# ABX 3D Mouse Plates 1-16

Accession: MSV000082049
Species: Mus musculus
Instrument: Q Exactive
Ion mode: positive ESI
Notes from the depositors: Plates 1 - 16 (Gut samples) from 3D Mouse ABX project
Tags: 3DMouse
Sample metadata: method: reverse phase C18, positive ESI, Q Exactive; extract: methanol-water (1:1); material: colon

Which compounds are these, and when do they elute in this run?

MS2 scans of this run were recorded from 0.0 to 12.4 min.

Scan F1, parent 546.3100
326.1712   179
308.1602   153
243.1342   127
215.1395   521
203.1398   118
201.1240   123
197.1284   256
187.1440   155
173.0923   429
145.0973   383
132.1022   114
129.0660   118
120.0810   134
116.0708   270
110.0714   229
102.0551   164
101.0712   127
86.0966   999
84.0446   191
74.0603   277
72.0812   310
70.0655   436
C24H44N5O9+; most likely C24H43N5O9 as [M+H]+. No structure assigned. Class: Carboxylic acids and derivatives. (p = 0.97). Observed at 2.7 min.
Annotated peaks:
326.1712 C15H24N3O5+
308.1602 C15H22N3O4+
243.1342 C11H19N2O4+
215.1395 C10H19N2O3+
203.1398 C9H19N2O3+
201.1240 C9H17N2O3+
197.1284 C10H17N2O2+
187.1440 C9H19N2O2+
173.0923 C7H13N2O3+
145.0973 C6H13N2O2+
132.1022 C6H14NO2+
129.0660 C5H9N2O2+
120.0810 C8H10N+
116.0708 C5H10NO2+
110.0714 C5H8N3+
102.0551 C4H8NO2+
101.0712 C4H9N2O+
86.0966 C5H12N+
84.0446 C4H6NO+
74.0603 C3H8NO+
72.0812 C4H10N+
70.0655 C4H8N+

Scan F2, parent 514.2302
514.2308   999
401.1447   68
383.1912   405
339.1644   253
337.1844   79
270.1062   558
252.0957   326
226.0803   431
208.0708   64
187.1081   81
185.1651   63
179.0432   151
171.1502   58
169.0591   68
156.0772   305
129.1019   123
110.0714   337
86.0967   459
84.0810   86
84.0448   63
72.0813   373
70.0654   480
C20H37N5NaO7S+; most likely C20H37N5O7S as [M+Na]+. No structure assigned. Another ion of the same compound would help confirm this. (p = 0.90). Observed at 2.0 min.
Annotated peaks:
514.2308 C20H37N5NaO7S+ (precursor)
383.1912 C15H28N4NaO6+ (loss of C5H9NOS)
252.0957 C9H15N3NaO4+
226.0803 C7H13N3NaO4+
187.1081 C8H15N2O3+
185.1651 C10H21N2O+
179.0432 C6H8N2NaO3+
171.1502 C9H19N2O+
169.0591 C5H10N2NaO3+
156.0772 C6H10N3O2+
110.0714 C5H8N3+
86.0967 C5H12N+
84.0810 C5H10N+
84.0448 C4H6NO+
72.0813 C4H10N+
70.0654 C4H8N+

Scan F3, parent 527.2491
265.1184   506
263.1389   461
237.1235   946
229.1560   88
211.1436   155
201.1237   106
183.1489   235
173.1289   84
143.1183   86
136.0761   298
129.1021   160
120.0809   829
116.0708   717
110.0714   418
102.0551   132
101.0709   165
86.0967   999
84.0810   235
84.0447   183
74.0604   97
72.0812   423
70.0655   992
Composition C27H35N4O7+; not identified further. (p = 1.00). Observed at 2.8 min.
Annotated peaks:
265.1184 C13H17N2O4+
263.1389 C14H19N2O3+
237.1235 C12H17N2O3+
211.1436 C11H19N2O2+
201.1237 C9H17N2O3+
183.1489 C10H19N2O+
173.1289 C8H17N2O2+
143.1183 C7H15N2O+
136.0761 C8H10NO+
120.0809 C8H10N+
116.0708 C5H10NO2+
110.0714 C5H8N3+
102.0551 C4H8NO2+
101.0709 C4H9N2O+
86.0967 C5H12N+
84.0810 C5H10N+
84.0447 C4H6NO+
74.0604 C3H8NO+
72.0812 C4H10N+
70.0655 C4H8N+

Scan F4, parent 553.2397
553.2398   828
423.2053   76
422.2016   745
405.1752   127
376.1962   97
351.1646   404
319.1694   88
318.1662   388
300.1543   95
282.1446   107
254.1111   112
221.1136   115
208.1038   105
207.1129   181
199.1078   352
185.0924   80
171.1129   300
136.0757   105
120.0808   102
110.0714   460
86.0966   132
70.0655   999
Ion C20H38N6O10P+; neutral C20H37N6O10P, RDBE 6; structure open. Observed at 2.2 min.
Annotated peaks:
553.2398 C20H38N6O10P+ (precursor)
318.1662 C13H24N3O6+
282.1446 C13H20N3O4+
221.1136 C8H17N2O5+
208.1038 C5H14N5O4+
185.0924 C8H13N2O3+
120.0808 C8H10N+
110.0714 C5H8N3+
86.0966 C5H12N+
70.0655 C4H8N+

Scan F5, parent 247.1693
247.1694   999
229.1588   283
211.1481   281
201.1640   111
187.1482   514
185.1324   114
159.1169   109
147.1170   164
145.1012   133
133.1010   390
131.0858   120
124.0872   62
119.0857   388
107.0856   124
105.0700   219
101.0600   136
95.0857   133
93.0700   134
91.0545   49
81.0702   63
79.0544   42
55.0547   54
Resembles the [M+H-H2O]+ spectrum of 7-methylidene-10-oxo-4-propan-2-ylundec-5-enoic acid (C=C(C=CC(CCC(=O)O)C(C)C)CCC(C)=O, m/z 235.1693); the precursor differs by +C. Ion formula C16H23O2+. The scaffold is a hypothesis. Observed at 5.6 min.
Annotated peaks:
247.1694 C16H23O2+ (precursor)
229.1588 C16H21O+ (loss of H2O)
211.1481 C16H19+ (loss of 2 H2O)
187.1482 C14H19+ (loss of C2H4O2)
185.1324 C14H17+ (loss of C2H6O2)
159.1169 C12H15+ (loss of C4H8O2)
147.1170 C11H15+ (loss of C5H8O2)
145.1012 C11H13+ (loss of C5H10O2)
133.1010 C10H13+ (loss of C6H10O2)
131.0858 C10H11+ (loss of C6H12O2)
119.0857 C9H11+ (loss of C7H12O2)
107.0856 C8H11+ (loss of C8H12O2)
105.0700 C8H9+ (loss of C8H14O2)
101.0600 C5H9O2+ (loss of C11H14)
95.0857 C7H11+ (loss of C9H12O2)
93.0700 C7H9+ (loss of C9H14O2)
91.0545 C7H7+ (loss of C9H16O2)
81.0702 C6H9+ (loss of C10H14O2)
79.0544 C6H7+ (loss of C10H16O2)
55.0547 C4H7+ (loss of C12H16O2)

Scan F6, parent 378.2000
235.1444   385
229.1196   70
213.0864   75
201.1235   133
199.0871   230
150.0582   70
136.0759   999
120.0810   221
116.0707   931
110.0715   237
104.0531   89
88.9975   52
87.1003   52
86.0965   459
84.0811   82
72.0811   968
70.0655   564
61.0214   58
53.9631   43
Composition C17H29N3NaO5+; not identified further. Another ion of the same compound would help confirm this. (p = 0.93). Observed at 1.1 min.
Annotated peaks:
235.1444 C13H19N2O2+ (loss of C4H10NNaO3)
213.0864 C9H13N2O4+ (loss of C8H16NNaO)
201.1235 C9H17N2O3+ (loss of C8H12NNaO2)
199.0871 C12H11N2O+ (loss of C5H18NNaO4)
136.0759 C8H10NO+
120.0810 C8H10N+
116.0707 C5H10NO2+
110.0715 C5H8N3+
86.0965 C5H12N+
84.0811 C5H10N+
72.0811 C4H10N+
70.0655 C4H8N+

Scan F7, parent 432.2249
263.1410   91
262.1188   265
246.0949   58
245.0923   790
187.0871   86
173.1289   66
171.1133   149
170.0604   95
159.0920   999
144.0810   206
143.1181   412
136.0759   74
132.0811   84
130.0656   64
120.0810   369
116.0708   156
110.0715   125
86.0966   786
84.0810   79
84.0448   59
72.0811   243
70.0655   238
C21H30N5O5+; most likely C21H29N5O5 as [M+H]+. No structure assigned. Class: Polypeptides. (p = 0.97). Observed at 2.9 min.
Annotated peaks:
262.1188 C13H16N3O3+ (loss of C8H14N2O2)
245.0923 C13H13N2O3+ (loss of C8H17N3O2)
187.0871 C11H11N2O+
173.1289 C8H17N2O2+
171.1133 C8H15N2O2+
170.0604 C11H8NO+
159.0920 C10H11N2+
144.0810 C10H10N+
143.1181 C7H15N2O+
136.0759 C8H10NO+
132.0811 C9H10N+
130.0656 C9H8N+
120.0810 C8H10N+
116.0708 C5H10NO2+
110.0715 C5H8N3+
86.0966 C5H12N+
84.0810 C5H10N+
84.0448 C4H6NO+
72.0811 C4H10N+
70.0655 C4H8N+

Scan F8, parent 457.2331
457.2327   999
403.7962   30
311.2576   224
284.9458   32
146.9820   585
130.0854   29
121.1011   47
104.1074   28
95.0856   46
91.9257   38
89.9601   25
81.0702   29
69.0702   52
Composition C21H39NaO7P+; not identified further. Another ion of the same compound would help confirm this. (p = 0.96). Observed at 5.7 min.
Annotated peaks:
457.2327 C21H39NaO7P+ (precursor)
311.2576 C19H35O3+ (loss of C2H4NaO4P)
146.9820 C2H5NaO4P+
121.1011 C9H13+
95.0856 C7H11+
81.0702 C6H9+
69.0702 C5H9+
